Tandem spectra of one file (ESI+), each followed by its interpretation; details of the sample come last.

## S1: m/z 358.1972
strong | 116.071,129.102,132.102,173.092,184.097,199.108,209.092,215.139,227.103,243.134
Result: C16H28N3O6+; most likely C16H27N3O6 as [M+H]+. No structure assigned. RT = 71 s.
Peak assignments: m/z 116.071 C5H10NO2+; m/z 132.102 C6H14NO2+; m/z 173.092 C7H13N2O3+; m/z 184.097 C9H14NO3+; m/z 199.108 C9H15N2O3+; m/z 209.092 C10H13N2O3+; m/z 215.139 C10H19N2O3+; m/z 227.103 C10H15N2O4+; m/z 243.134 C11H19N2O4+

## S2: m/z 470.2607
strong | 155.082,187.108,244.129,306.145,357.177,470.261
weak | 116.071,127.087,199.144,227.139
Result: C21H36N5O7+; most likely C21H35N5O7 as [M+H]+. No structure assigned. RT = 70 s.
Peak assignments: m/z 116.071 C5H10NO2+; m/z 127.087 C6H11N2O+; m/z 155.082 C7H11N2O2+; m/z 187.108 C8H15N2O3+; m/z 199.144 C10H19N2O2+; m/z 227.139 C11H19N2O3+; m/z 244.129 C10H18N3O4+; m/z 306.145 C15H20N3O4+; m/z 357.177 C15H25N4O6+; m/z 470.261 C21H36N5O7+ precursor

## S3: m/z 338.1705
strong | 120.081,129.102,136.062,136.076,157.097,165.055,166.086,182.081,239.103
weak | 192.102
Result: C16H24N3O5+; most likely C16H23N3O5 as [M+H]+. No structure assigned. RT = 65 s.
Chance of each structure for C16H23N3O5 [M+H]+: Val-Gly-Tyr, CC(C)C(N)C(=O)NCC(=O)NC(Cc1ccc(O)cc1)C(=O)O: 0.45; Gly-Val-Tyr, CC(C)C(NC(=O)CN)C(=O)NC(Cc1ccc(O)cc1)C(=O)O: 0.13; something else: 0.42
Peak assignments: m/z 136.076 C8H10NO+; m/z 157.097 C7H13N2O2+; m/z 165.055 C9H9O3+; m/z 166.086 C9H12NO2+; m/z 182.081 C9H12NO3+; m/z 192.102 C11H14NO2+; m/z 239.103 C11H15N2O4+

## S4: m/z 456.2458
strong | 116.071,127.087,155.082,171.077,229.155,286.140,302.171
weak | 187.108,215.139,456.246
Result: C20H34N5O7+; most likely C20H33N5O7 as [M+H]+. No structure assigned. RT = 110 s.
Peak assignments: m/z 116.071 C5H10NO2+; m/z 127.087 C6H11N2O+; m/z 155.082 C7H11N2O2+; m/z 171.077 C7H11N2O3+; m/z 187.108 C8H15N2O3+; m/z 215.139 C10H19N2O3+; m/z 229.155 C11H21N2O3+; m/z 286.140 C12H20N3O5+; m/z 302.171 C13H24N3O5+; m/z 456.246 C20H34N5O7+ precursor

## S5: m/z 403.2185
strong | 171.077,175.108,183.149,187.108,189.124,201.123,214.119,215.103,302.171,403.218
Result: C17H31N4O7+; most likely C17H30N4O7 as [M+H]+. No structure assigned. RT = 91 s.
Peak assignments: m/z 171.077 C7H11N2O3+; m/z 175.108 C7H15N2O3+; m/z 183.149 C10H19N2O+; m/z 187.108 C8H15N2O3+; m/z 189.124 C8H17N2O3+; m/z 201.123 C9H17N2O3+; m/z 214.119 C9H16N3O3+; m/z 215.103 C9H15N2O4+; m/z 302.171 C13H24N3O5+; m/z 403.218 C17H31N4O7+ precursor

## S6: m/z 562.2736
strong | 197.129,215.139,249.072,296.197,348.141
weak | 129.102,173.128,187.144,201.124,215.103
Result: C23H40N5O11+; most likely C23H39N5O11 as [M+H]+. No structure assigned. RT = 92 s.
Peak assignments: m/z 173.128 C8H17N2O2+; m/z 187.144 C9H19N2O2+; m/z 197.129 C10H17N2O2+; m/z 201.124 C9H17N2O3+; m/z 215.103 C9H15N2O4+; m/z 215.139 C10H19N2O3+; m/z 249.072 C8H13N2O7+; m/z 296.197 C15H26N3O3+; m/z 348.141 C13H22N3O8+

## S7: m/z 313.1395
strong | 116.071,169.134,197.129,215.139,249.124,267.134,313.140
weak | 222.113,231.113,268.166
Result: C14H21N2O6+; most likely C14H20N2O6 as [M+H]+. No structure assigned. Likely class: Carboxylic acids and derivatives. RT = 72 s.
Peak assignments: m/z 116.071 C5H10NO2+; m/z 169.134 C9H17N2O+; m/z 197.129 C10H17N2O2+; m/z 215.139 C10H19N2O3+; m/z 222.113 C12H16NO3+; m/z 231.113 C13H15N2O2+; m/z 249.124 C13H17N2O3+; m/z 267.134 C13H19N2O4+; m/z 313.140 C14H21N2O6+ precursor

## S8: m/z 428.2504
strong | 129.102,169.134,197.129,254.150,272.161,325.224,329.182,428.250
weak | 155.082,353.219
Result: C19H34N5O6+; most likely C19H33N5O6 as [M+H]+. No structure assigned. Likely class: Polypeptides. RT = 80 s.
Chance of each structure for C19H33N5O6 [M+H]+: CC(C)C(N)C(=O)NCC(=O)N1CCCC1C(=O)NC(C(=O)NCC(=O)O)C(C)C (in silico): 0.16; CC(C)C(N)C(=O)N1CCCC1C(=O)NCC(=O)NC(C(=O)NCC(=O)O)C(C)C: 0.05; something else: 0.79
Peak assignments: m/z 155.082 C7H11N2O2+; m/z 169.134 C9H17N2O+; m/z 197.129 C10H17N2O2+; m/z 254.150 C12H20N3O3+; m/z 272.161 C12H22N3O4+; m/z 325.224 C16H29N4O3+; m/z 329.182 C14H25N4O5+; m/z 353.219 C17H29N4O4+; m/z 428.250 C19H34N5O6+ precursor

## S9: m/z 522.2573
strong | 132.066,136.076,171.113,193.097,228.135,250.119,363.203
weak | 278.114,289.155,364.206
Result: C24H36N5O8+; most likely C24H35N5O8 as [M+H]+. No structure assigned. RT = 101 s.
Peak assignments: m/z 132.066 C5H10NO3+; m/z 136.076 C8H10NO+; m/z 171.113 C8H15N2O2+; m/z 193.097 C10H13N2O2+; m/z 228.135 C10H18N3O3+; m/z 250.119 C12H16N3O3+; m/z 278.114 C13H16N3O4+; m/z 289.155 C16H21N2O3+; m/z 363.203 C18H27N4O4+

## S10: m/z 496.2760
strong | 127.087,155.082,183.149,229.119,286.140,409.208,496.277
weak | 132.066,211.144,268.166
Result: C23H38N5O7+; most likely C23H37N5O7 as [M+H]+. No structure assigned. Likely class: Polypeptides. RT = 92 s.
Chance of each structure for C23H37N5O7 [M+H]+: CC(C)CC(NC(=O)C1CCCN1)C(=O)NCC(=O)N1CCCC1C(=O)N1CC(O)CC1C(=O)O (in silico): 0.08; CCC(C)C(NC(=O)C1CCCN1)C(=O)NCC(=O)N1CCCC1C(=O)N1CC(O)CC1C(=O)O (in silico): 0.03; something else: 0.89
Peak assignments: m/z 127.087 C6H11N2O+; m/z 132.066 C5H10NO3+; m/z 155.082 C7H11N2O2+; m/z 183.149 C10H19N2O+; m/z 211.144 C11H19N2O2+; m/z 229.119 C10H17N2O4+; m/z 268.166 C13H22N3O3+; m/z 286.140 C12H20N3O5+; m/z 409.208 C19H29N4O6+; m/z 496.277 C23H38N5O7+ precursor

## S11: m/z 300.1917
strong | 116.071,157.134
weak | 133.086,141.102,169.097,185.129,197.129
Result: C14H26N3O4+; most likely C14H25N3O4 as [M+H]+. No structure assigned. Likely class: Carboxylic acids and derivatives. RT = 94 s.
Peak assignments: m/z 116.071 C5H10NO2+; m/z 141.102 C7H13N2O+; m/z 157.134 C8H17N2O+; m/z 169.097 C8H13N2O2+; m/z 185.129 C9H17N2O2+; m/z 197.129 C10H17N2O2+

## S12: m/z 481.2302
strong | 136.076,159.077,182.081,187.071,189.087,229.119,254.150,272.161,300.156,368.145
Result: C22H33N4O8+; most likely C22H32N4O8 as [M+H]+. No structure assigned. Likely class: Polypeptides. RT = 103 s.
Peak assignments: m/z 136.076 C8H10NO+; m/z 159.077 C6H11N2O3+; m/z 182.081 C9H12NO3+; m/z 187.071 C7H11N2O4+; m/z 189.087 C7H13N2O4+; m/z 229.119 C10H17N2O4+; m/z 254.150 C12H20N3O3+; m/z 272.161 C12H22N3O4+; m/z 300.156 C13H22N3O5+; m/z 368.145 C16H22N3O7+

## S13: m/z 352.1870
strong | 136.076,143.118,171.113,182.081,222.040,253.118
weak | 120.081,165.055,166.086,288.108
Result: C17H26N3O5+; most likely C17H25N3O5 as [M+H]+. No structure assigned. RT = 79 s.
Peak assignments: m/z 136.076 C8H10NO+; m/z 143.118 C7H15N2O+; m/z 165.055 C9H9O3+; m/z 166.086 C9H12NO2+; m/z 171.113 C8H15N2O2+; m/z 182.081 C9H12NO3+; m/z 222.040 C10H8NO5+; m/z 253.118 C12H17N2O4+

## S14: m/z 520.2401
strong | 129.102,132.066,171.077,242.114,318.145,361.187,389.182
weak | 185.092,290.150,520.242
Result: C24H34N5O8+; most likely C24H33N5O8 as [M+H]+. No structure assigned. Likely class: Carboxylic acids and derivatives. RT = 109 s.
Chance of each structure for C24H33N5O8 [M+H]+: CC(N)C(=O)N1CC(O)CC1C(=O)NCC(=O)NC(Cc1ccccc1)C(=O)N1CC(O)CC1C(=O)O (in silico): 0.17; something else: 0.83
Peak assignments: m/z 132.066 C5H10NO3+; m/z 171.077 C7H11N2O3+; m/z 185.092 C8H13N2O3+; m/z 242.114 C10H16N3O4+; m/z 290.150 C15H20N3O3+; m/z 318.145 C16H20N3O4+; m/z 361.187 C18H25N4O4+; m/z 389.182 C19H25N4O5+; m/z 520.242 C24H34N5O8+ precursor

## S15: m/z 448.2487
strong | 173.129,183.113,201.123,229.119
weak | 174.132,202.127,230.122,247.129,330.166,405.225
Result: No annotation. RT = 105 s

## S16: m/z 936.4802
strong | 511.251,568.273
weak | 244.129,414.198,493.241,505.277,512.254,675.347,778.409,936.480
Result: Not annotated. RT = 130 s

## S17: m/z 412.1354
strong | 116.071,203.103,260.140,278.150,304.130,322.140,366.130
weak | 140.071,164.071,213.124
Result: Tentative composition C17H22N3O9+. RT = 77 s.
Peak assignments: m/z 116.071 C5H10NO2+; m/z 140.071 C7H10NO2+; m/z 164.071 C9H10NO2+; m/z 203.103 C8H15N2O4+; m/z 213.124 C10H17N2O3+; m/z 260.140 C14H18N3O2+; m/z 278.150 C14H20N3O3+; m/z 304.130 C15H18N3O4+; m/z 322.140 C15H20N3O5+; m/z 366.130 C16H20N3O7+

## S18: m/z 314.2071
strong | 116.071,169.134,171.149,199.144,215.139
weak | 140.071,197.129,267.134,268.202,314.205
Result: C15H28N3O4+; most likely C15H27N3O4 as [M+H]+. No structure assigned. RT = 64 s.
Chance of each structure for C15H27N3O4 [M+H]+: Val-Val-Pro, CC(C)C(N)C(=O)NC(C(=O)N1CCCC1C(=O)O)C(C)C: 0.30; Val-Pro-Val, CC(C)C(N)C(=O)N1CCCC1C(=O)NC(C(=O)O)C(C)C: 0.04; something else: 0.66
Peak assignments: m/z 116.071 C5H10NO2+; m/z 140.071 C7H10NO2+; m/z 169.134 C9H17N2O+; m/z 171.149 C9H19N2O+; m/z 197.129 C10H17N2O2+; m/z 199.144 C10H19N2O2+; m/z 215.139 C10H19N2O3+; m/z 268.202 C14H26N3O2+; m/z 314.205 C15H28N3O4+ precursor

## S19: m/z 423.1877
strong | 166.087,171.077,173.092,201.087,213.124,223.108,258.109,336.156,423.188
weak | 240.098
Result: C19H27N4O7+; most likely C19H26N4O7 as [M+H]+. No structure assigned. RT = 91 s.
Peak assignments: m/z 166.087 C9H12NO2+; m/z 171.077 C7H11N2O3+; m/z 173.092 C7H13N2O3+; m/z 201.087 C8H13N2O4+; m/z 213.124 C10H17N2O3+; m/z 223.108 C11H15N2O3+; m/z 240.098 C10H14N3O4+; m/z 258.109 C10H16N3O5+; m/z 336.156 C16H22N3O5+; m/z 423.188 C19H27N4O7+ precursor

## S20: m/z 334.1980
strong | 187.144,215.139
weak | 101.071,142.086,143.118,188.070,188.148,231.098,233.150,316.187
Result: C14H28N3O6+; most likely C14H27N3O6 as [M+H]+. No structure assigned. Likely class: Polypeptides. RT = 95 s.
Chance of each structure for C14H27N3O6 [M+H]+: Thr-Leu-Thr, CC(C)CC(NC(=O)C(N)C(C)O)C(=O)NC(C(=O)O)C(C)O: 0.19; Thr-Ile-Thr, CCC(C)C(NC(=O)C(N)C(C)O)C(=O)NC(C(=O)O)C(C)O: 0.11; something else: 0.70
Peak assignments: m/z 101.071 C4H9N2O+; m/z 142.086 C7H12NO2+; m/z 187.144 C9H19N2O2+; m/z 215.139 C10H19N2O3+; m/z 316.187 C14H26N3O5+

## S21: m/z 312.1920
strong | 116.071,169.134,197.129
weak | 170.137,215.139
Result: Composition C15H26N3O4+; not identified further. Likely class: Carboxylic acids and derivatives. RT = 109 s.
Peak assignments: m/z 116.071 C5H10NO2+; m/z 169.134 C9H17N2O+; m/z 197.129 C10H17N2O2+

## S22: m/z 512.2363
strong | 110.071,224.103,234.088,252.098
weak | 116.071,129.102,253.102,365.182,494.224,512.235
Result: C22H34N5O9+; most likely C22H33N5O9 as [M+H]+. No structure assigned. Likely class: Polypeptides. RT = 123 s.
Peak assignments: m/z 110.071 C5H8N3+; m/z 116.071 C5H10NO2+; m/z 224.103 C10H14N3O3+; m/z 234.088 C11H12N3O3+; m/z 252.098 C11H14N3O4+; m/z 494.224 C22H32N5O8+; m/z 512.235 C22H34N5O9+ precursor

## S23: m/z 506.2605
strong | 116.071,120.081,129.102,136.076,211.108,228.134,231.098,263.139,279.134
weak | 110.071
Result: C24H36N5O7+; most likely C24H35N5O7 as [M+H]+. No structure assigned. Likely class: Carboxylic acids and derivatives. RT = 122 s.
Peak assignments: m/z 110.071 C5H8N3+; m/z 116.071 C5H10NO2+; m/z 136.076 C8H10NO+; m/z 211.108 C10H15N2O3+; m/z 228.134 C10H18N3O3+; m/z 231.098 C9H15N2O5+; m/z 263.139 C14H19N2O3+; m/z 279.134 C14H19N2O4+

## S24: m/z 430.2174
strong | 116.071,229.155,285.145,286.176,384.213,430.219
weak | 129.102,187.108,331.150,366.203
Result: C19H32N3O8+; most likely C19H31N3O8 as [M+H]+. No structure assigned. Likely class: Carboxylic acids and derivatives. RT = 108 s.
Peak assignments: m/z 116.071 C5H10NO2+; m/z 187.108 C8H15N2O3+; m/z 229.155 C11H21N2O3+; m/z 285.145 C13H21N2O5+; m/z 286.176 C13H24N3O4+; m/z 331.150 C14H23N2O7+; m/z 366.203 C18H28N3O5+; m/z 384.213 C18H30N3O6+; m/z 430.219 C19H32N3O8+ precursor

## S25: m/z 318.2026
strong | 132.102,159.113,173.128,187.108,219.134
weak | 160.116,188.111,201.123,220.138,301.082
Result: C14H28N3O5+; most likely C14H27N3O5 as [M+H]+. No structure assigned. Likely class: Polypeptides. RT = 125 s.
Peak assignments: m/z 132.102 C6H14NO2+; m/z 159.113 C7H15N2O2+; m/z 173.128 C8H17N2O2+; m/z 187.108 C8H15N2O3+; m/z 201.123 C9H17N2O3+; m/z 219.134 C9H19N2O4+

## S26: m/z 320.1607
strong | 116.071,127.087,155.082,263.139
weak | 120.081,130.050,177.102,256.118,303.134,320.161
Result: Composition C16H22N3O4+; not identified further. Likely class: Polypeptides. RT = 123 s.
Peak assignments: m/z 116.071 C5H10NO2+; m/z 127.087 C6H11N2O+; m/z 130.050 C5H8NO3+; m/z 155.082 C7H11N2O2+; m/z 177.102 C10H13N2O+; m/z 263.139 C14H19N2O3+; m/z 303.134 C16H19N2O4+; m/z 320.161 C16H22N3O4+ precursor

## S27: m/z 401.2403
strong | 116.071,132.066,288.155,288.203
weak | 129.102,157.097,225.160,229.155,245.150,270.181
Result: C18H33N4O6+; most likely C18H32N4O6 as [M+H]+. No structure assigned. RT = 120 s.
Peak assignments: m/z 116.071 C5H10NO2+; m/z 132.066 C5H10NO3+; m/z 157.097 C7H13N2O2+; m/z 225.160 C12H21N2O2+; m/z 229.155 C11H21N2O3+; m/z 245.150 C11H21N2O4+; m/z 270.181 C13H24N3O3+; m/z 288.155 C12H22N3O5+

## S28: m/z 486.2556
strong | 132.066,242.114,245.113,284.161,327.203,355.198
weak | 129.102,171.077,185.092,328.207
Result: C21H36N5O8+; most likely C21H35N5O8 as [M+H]+. No structure assigned. Likely class: Carboxylic acids and derivatives. RT = 86 s.
Peak assignments: m/z 132.066 C5H10NO3+; m/z 171.077 C7H11N2O3+; m/z 185.092 C8H13N2O3+; m/z 242.114 C10H16N3O4+; m/z 245.113 C10H17N2O5+; m/z 284.161 C13H22N3O4+; m/z 327.203 C15H27N4O4+; m/z 355.198 C16H27N4O5+

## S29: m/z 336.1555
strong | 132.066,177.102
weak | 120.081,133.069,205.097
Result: C16H22N3O5+; most likely C16H21N3O5 as [M+H]+. No structure assigned. Likely class: Carboxylic acids and derivatives. RT = 75 s.
Chance of each structure for C16H21N3O5 [M+H]+: NCC(=O)NC(Cc1ccccc1)C(=O)N1CC(O)CC1C(=O)O (in silico): 0.13; NC(Cc1ccccc1)C(=O)NCC(=O)N1CC(O)CC1C(=O)O (in silico): 0.08; something else: 0.79
Peak assignments: m/z 132.066 C5H10NO3+; m/z 177.102 C10H13N2O+; m/z 205.097 C11H13N2O2+

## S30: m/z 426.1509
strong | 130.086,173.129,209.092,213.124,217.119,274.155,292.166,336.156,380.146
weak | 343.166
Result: Level 4: C18H23N3O9 | [M+H]+. RT = 104 s.
Peak assignments: m/z 130.086 C6H12NO2+; m/z 173.129 C8H17N2O2+; m/z 209.092 C10H13N2O3+; m/z 213.124 C10H17N2O3+; m/z 217.119 C9H17N2O4+; m/z 274.155 C15H20N3O2+; m/z 292.166 C15H22N3O3+; m/z 336.156 C16H22N3O5+; m/z 380.146 C17H22N3O7+

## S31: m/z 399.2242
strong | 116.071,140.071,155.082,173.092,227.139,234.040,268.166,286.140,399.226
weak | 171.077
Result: C18H31N4O6+; most likely C18H30N4O6 as [M+H]+. No structure assigned. Likely class: Carboxylic acids and derivatives. RT = 94 s.
Peak assignments: m/z 116.071 C5H10NO2+; m/z 140.071 C7H10NO2+; m/z 155.082 C7H11N2O2+; m/z 171.077 C7H11N2O3+; m/z 173.092 C7H13N2O3+; m/z 227.139 C11H19N2O3+; m/z 268.166 C13H22N3O3+; m/z 286.140 C12H20N3O5+; m/z 399.226 C18H31N4O6+ precursor

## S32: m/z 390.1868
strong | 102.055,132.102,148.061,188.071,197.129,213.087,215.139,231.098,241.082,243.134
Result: C16H28N3O8+; most likely C16H27N3O8 as [M+H]+. No structure assigned. RT = 63 s.
Peak assignments: m/z 102.055 C4H8NO2+; m/z 132.102 C6H14NO2+; m/z 148.061 C5H10NO4+; m/z 188.071 C11H10NO2+; m/z 197.129 C10H17N2O2+; m/z 213.087 C9H13N2O4+; m/z 215.139 C10H19N2O3+; m/z 231.098 C9H15N2O5+; m/z 241.082 C10H13N2O5+; m/z 243.134 C11H19N2O4+

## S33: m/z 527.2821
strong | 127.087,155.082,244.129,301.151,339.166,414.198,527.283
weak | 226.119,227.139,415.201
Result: Composition C23H39N6O8+; not identified further. Another ion of the same compound would help confirm this. RT = 66 s.
Peak assignments: m/z 127.087 C6H11N2O+; m/z 155.082 C7H11N2O2+; m/z 226.119 C10H16N3O3+; m/z 227.139 C11H19N2O3+; m/z 244.129 C10H18N3O4+; m/z 301.151 C12H21N4O5+; m/z 339.166 C15H23N4O5+; m/z 414.198 C17H28N5O7+; m/z 527.283 C23H39N6O8+ precursor

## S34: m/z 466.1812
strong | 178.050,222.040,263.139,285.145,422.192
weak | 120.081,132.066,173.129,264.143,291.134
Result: Composition C19H29N3NaO9+; not identified further. Another ion of the same compound would help confirm this. RT = 87 s.
Peak assignments: m/z 132.066 C5H10NO3+; m/z 173.129 C8H17N2O2+; m/z 178.050 C9H8NO3+; m/z 222.040 C10H8NO5+; m/z 263.139 C14H19N2O3+; m/z 285.145 C13H21N2O5+; m/z 291.134 C15H19N2O4+

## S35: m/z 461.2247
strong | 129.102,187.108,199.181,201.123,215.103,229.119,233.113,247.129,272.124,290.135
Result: C19H33N4O9+; most likely C19H32N4O9 as [M+H]+. No structure assigned. RT = 87 s.
Peak assignments: m/z 187.108 C8H15N2O3+; m/z 199.181 C11H23N2O+; m/z 201.123 C9H17N2O3+; m/z 215.103 C9H15N2O4+; m/z 229.119 C10H17N2O4+; m/z 233.113 C9H17N2O5+; m/z 247.129 C10H19N2O5+; m/z 272.124 C11H18N3O5+; m/z 290.135 C11H20N3O6+

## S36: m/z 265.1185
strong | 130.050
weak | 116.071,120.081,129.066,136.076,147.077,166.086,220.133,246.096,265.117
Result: Level 3: C13H16N2O4 | [M+H]+ | Phenylacetylglutamine or isomer | NC(=O)CCC(NC(=O)Cc1ccccc1)C(=O)O. Compound class: Organic acids and derivatives > Carboxylic acids and derivatives. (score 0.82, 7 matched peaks). RT = 110 s.
Peak assignments: m/z 129.066 C5H9N2O2+; m/z 130.050 C5H8NO3+; m/z 136.076 C8H10NO+; m/z 147.077 C5H11N2O3+; m/z 265.117 C13H17N2O4+ precursor

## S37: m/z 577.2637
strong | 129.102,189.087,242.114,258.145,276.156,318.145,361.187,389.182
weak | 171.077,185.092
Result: C26H37N6O9+; most likely C26H36N6O9 as [M+H]+. No structure assigned. RT = 102 s.
Peak assignments: m/z 171.077 C7H11N2O3+; m/z 185.092 C8H13N2O3+; m/z 189.087 C7H13N2O4+; m/z 242.114 C10H16N3O4+; m/z 258.145 C11H20N3O4+; m/z 276.156 C11H22N3O5+; m/z 318.145 C16H20N3O4+; m/z 361.187 C18H25N4O4+

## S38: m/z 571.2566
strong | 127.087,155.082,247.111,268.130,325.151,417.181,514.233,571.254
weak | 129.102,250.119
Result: C24H39N6O8S+; most likely C24H38N6O8S as [M+H]+. No structure assigned. Likely class: Polypeptides. RT = 92 s.
Chance of each structure for C24H38N6O8S [M+H]+: CSCCC(NC(=O)C1CCCN1C(=O)CNC(=O)C1CC(O)CN1C(=O)C1CCCN1C(=O)CN)C(=O)O (in silico): 0.12; something else: 0.88
Peak assignments: m/z 127.087 C6H11N2O+; m/z 155.082 C7H11N2O2+; m/z 250.119 C12H16N3O3+; m/z 268.130 C12H18N3O4+; m/z 325.151 C14H21N4O5+; m/z 417.181 C17H29N4O6S+; m/z 514.233 C22H36N5O7S+; m/z 571.254 C24H39N6O8S+ precursor

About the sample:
Species: Streptomyces sp. YR375
Mass spectrometer: Q Exactive
Study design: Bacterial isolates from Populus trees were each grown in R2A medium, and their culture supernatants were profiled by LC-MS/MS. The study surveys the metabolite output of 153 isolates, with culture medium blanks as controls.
This injection: extract: methanol-water (1:1); strain: Streptomyces sp. YR375; medium: R2A; material: culture supernatant; method: C18 reverse phase, positive mode, Q Exactive
Dataset: Populus trees 153 microbial isolates
Keywords: Populus tree, Plant-microbiome
